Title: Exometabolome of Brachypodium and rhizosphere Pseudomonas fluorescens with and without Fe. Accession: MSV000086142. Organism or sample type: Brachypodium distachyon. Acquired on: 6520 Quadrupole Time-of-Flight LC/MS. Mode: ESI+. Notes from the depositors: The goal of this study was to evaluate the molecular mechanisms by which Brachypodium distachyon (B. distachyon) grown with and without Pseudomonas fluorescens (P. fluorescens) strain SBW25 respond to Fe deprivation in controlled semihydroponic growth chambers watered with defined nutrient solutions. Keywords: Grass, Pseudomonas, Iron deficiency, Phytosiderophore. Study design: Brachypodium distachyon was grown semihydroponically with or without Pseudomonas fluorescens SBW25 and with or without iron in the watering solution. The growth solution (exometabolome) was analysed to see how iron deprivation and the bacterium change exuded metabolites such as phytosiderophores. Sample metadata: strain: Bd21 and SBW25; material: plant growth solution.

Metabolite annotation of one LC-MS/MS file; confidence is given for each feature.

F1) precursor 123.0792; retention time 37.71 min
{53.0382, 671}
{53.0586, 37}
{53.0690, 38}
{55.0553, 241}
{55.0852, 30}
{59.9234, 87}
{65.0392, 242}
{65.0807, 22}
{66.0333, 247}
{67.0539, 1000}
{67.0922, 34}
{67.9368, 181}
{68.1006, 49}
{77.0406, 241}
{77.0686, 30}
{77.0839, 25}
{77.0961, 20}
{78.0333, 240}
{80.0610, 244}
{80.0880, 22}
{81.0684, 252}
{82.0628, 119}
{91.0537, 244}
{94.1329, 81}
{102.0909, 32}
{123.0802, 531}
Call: Ion formula C8H11O+; adduct and structure open. May be an in-source fragment.
Fragment ions: 53.0382: C4H5+ (loss of C4H6O); 67.0539: C5H7+ (loss of C3H4O); 81.0684: C6H9+ (loss of C2H2O); 91.0537: C7H7+ (loss of CH4O); 123.0802: precursor

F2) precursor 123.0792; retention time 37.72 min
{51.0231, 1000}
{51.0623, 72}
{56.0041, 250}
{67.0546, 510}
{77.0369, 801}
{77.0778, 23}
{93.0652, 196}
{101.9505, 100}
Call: Ion formula C8H11O+; adduct and structure open. May be an in-source fragment.
Fragment ions: 51.0231: C4H3+ (loss of C4H8O); 67.0546: C5H7+ (loss of C3H4O); 77.0369: C6H5+ (loss of C2H6O)

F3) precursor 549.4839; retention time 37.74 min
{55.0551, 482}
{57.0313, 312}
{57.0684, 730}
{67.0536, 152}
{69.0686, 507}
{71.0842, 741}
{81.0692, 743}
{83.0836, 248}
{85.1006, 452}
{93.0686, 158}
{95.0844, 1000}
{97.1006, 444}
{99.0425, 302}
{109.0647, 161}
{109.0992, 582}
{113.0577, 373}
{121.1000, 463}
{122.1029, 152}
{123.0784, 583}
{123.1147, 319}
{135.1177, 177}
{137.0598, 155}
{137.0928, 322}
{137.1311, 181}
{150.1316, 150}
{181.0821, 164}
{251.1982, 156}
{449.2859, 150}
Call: Best ion formula, uncertain: C35H65O4+. Class: Glycerolipids.
Fragment ions: 57.0684: C4H9+; 67.0536: C5H7+; 69.0686: C5H9+; 71.0842: C5H11+; 81.0692: C6H9+; 85.1006: C6H13+; 93.0686: C7H9+; 95.0844: C7H11+; 97.1006: C7H13+; 99.0425: C5H7O2+; 109.0647: C7H9O+; 109.0992: C8H13+; 113.0577: C6H9O2+; 121.1000: C9H13+; 123.0784: C8H11O+; 137.1311: C10H17+; 251.1982: C16H27O2+

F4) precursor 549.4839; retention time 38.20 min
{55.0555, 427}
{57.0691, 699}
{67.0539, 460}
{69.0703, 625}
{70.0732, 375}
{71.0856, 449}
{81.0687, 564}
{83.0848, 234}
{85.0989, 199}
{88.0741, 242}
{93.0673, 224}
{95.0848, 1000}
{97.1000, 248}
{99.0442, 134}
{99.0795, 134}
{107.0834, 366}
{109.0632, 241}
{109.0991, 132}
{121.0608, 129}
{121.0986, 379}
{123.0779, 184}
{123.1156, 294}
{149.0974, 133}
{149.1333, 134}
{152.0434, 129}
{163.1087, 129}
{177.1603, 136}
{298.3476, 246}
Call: Likely formula C35H66O5 ([M+H-H2O]+, ion C35H65O4+). Class: Glycerolipids.
Fragment ions: 57.0691: C4H9+; 67.0539: C5H7+; 69.0703: C5H9+; 71.0856: C5H11+; 81.0687: C6H9+; 83.0848: C6H11+; 95.0848: C7H11+; 97.1000: C7H13+; 99.0442: C5H7O2+; 99.0795: C6H11O+; 109.0632: C7H9O+; 123.1156: C9H15+

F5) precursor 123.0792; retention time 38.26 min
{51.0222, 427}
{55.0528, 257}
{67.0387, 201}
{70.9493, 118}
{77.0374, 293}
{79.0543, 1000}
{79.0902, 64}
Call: Likely formula C8H10O ([M+H]+, ion C8H11O+).
Fragment ions: 51.0222: C4H3+ (loss of C4H8O); 55.0528: C4H7+ (loss of C4H4O); 77.0374: C6H5+ (loss of C2H6O); 79.0543: C6H7+ (loss of C2H4O)

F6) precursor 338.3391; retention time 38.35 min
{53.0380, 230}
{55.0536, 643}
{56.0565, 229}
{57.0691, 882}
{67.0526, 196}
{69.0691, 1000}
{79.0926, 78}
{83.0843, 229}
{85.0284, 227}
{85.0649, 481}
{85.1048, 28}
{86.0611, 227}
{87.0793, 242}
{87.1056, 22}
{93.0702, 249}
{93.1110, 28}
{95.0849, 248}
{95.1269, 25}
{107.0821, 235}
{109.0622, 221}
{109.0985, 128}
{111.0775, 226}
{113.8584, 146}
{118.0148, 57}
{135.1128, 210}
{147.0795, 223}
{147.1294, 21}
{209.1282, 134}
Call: Ion formula C22H44NO+; adduct and structure open.
Fragment ions: 53.0380: C4H5+; 55.0536: C4H7+; 57.0691: C4H9+; 67.0526: C5H7+; 69.0691: C5H9+; 83.0843: C6H11+; 85.0649: C5H9O+; 87.0793: C5H11O+; 95.0849: C7H11+

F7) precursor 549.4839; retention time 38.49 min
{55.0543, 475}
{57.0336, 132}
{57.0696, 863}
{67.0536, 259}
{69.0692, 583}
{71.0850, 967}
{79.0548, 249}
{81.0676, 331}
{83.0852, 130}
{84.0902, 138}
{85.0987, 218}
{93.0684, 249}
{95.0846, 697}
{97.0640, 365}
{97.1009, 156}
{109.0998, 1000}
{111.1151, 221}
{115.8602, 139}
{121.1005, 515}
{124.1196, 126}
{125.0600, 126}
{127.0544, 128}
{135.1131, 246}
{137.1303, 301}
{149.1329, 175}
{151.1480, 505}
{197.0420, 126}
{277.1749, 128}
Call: Best ion formula, uncertain: C35H65O4+.
Fragment ions: 55.0543: C4H7+; 57.0336: C3H5O+; 57.0696: C4H9+; 67.0536: C5H7+; 69.0692: C5H9+; 71.0850: C5H11+; 83.0852: C6H11+; 93.0684: C7H9+; 95.0846: C7H11+; 97.0640: C6H9O+; 97.1009: C7H13+; 109.0998: C8H13+; 111.1151: C8H15+; 121.1005: C9H13+; 137.1303: C10H17+

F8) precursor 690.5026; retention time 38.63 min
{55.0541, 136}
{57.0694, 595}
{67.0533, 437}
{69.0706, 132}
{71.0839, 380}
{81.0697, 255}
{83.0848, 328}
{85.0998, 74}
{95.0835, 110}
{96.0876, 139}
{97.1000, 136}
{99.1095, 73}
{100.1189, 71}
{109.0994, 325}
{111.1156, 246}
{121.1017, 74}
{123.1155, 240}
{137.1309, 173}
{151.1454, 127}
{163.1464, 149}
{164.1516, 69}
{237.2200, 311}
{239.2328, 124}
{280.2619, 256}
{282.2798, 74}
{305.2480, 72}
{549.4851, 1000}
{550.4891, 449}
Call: Lipid: PE 32:1 (C37H72NO8P, [M+H]+).
Fragment ions: 55.0541: C4H7+; 57.0694: C4H9+; 67.0533: C5H7+; 71.0839: C5H11+; 81.0697: C6H9+; 83.0848: C6H11+; 85.0998: C6H13+; 97.1000: C7H13+; 109.0994: C8H13+; 111.1156: C8H15+; 123.1155: C9H15+; 137.1309: C10H17+; 163.1464: C12H19+; 237.2200: C16H29O+; 280.2619: C18H34NO+; 549.4851: C35H65O4+
